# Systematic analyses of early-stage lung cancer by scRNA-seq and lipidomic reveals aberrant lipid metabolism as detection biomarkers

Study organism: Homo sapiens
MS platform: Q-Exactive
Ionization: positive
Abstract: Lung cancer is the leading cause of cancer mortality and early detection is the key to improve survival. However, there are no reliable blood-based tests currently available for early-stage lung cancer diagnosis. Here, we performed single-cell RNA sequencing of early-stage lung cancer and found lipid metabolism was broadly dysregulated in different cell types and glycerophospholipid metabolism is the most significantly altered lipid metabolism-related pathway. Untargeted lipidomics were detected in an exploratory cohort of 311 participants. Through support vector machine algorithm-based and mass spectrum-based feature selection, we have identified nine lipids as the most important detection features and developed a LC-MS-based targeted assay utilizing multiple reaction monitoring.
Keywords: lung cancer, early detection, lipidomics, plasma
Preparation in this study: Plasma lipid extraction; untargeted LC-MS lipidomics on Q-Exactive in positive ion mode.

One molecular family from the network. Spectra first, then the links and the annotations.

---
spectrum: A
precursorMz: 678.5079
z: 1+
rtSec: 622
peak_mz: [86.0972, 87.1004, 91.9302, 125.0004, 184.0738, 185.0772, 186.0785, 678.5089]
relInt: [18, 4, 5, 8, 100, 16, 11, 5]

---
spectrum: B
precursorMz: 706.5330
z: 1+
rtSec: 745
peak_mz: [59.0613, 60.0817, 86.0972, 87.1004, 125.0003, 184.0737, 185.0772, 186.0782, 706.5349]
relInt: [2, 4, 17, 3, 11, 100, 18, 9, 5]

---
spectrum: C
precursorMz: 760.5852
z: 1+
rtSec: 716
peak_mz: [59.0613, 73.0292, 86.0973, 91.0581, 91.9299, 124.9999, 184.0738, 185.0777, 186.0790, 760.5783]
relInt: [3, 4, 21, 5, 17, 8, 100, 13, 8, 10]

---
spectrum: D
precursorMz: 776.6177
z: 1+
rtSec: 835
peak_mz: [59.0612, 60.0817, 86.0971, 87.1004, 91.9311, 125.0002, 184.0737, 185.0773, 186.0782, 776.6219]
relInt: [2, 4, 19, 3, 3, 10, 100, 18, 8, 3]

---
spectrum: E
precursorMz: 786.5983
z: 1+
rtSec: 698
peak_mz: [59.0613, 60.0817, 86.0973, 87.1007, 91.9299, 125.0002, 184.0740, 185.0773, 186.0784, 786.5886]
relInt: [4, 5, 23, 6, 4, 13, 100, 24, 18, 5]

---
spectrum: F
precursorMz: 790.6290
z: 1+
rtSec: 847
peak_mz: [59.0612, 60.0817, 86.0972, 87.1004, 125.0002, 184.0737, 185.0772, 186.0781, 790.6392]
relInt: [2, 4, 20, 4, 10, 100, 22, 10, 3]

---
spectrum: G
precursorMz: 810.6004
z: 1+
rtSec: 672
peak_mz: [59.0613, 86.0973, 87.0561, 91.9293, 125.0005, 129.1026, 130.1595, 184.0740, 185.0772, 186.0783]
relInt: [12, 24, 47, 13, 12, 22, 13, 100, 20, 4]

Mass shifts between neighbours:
F - D: 14.0114 (+CH2)
F - B: 84.0961 (+C6H12)
F - A: 112.1212 (+C8H16)
F - E: 4.0308 (+H4)
F - C: 30.0438 (+C2H6)
G - A: 132.0925 (+C10H12)

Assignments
F: Fragments are those of a phosphatidylcholine. Mass fits PC 36:0, C44H88NO8P, as [M+H]+. Sum composition; the individual chains are not resolved.
D: [M+H]+ of PC 35:0, C43H86NO8P (rule-based lipid annotation).
B: C38H77NO8P+; most likely C38H76NO8P as [M+H]+. No structure assigned. Likely class: Glycerophospholipids.
A: PC 28:0, C36H72NO8P, [M+H]+; phosphatidylcholine by its class-specific fragments. Sum composition; the individual chains are not resolved.
E: PC 36:2, C44H84NO8P, [M+H]+; phosphatidylcholine by its class-specific fragments. Sum composition; the individual chains are not resolved.
C: PC 34:1, C42H82NO8P, [M+H]+; phosphatidylcholine by its class-specific fragments.
G: Lipid: PC 38:4 (C46H84NO8P, [M+H]+). Sum composition; the individual chains are not resolved.
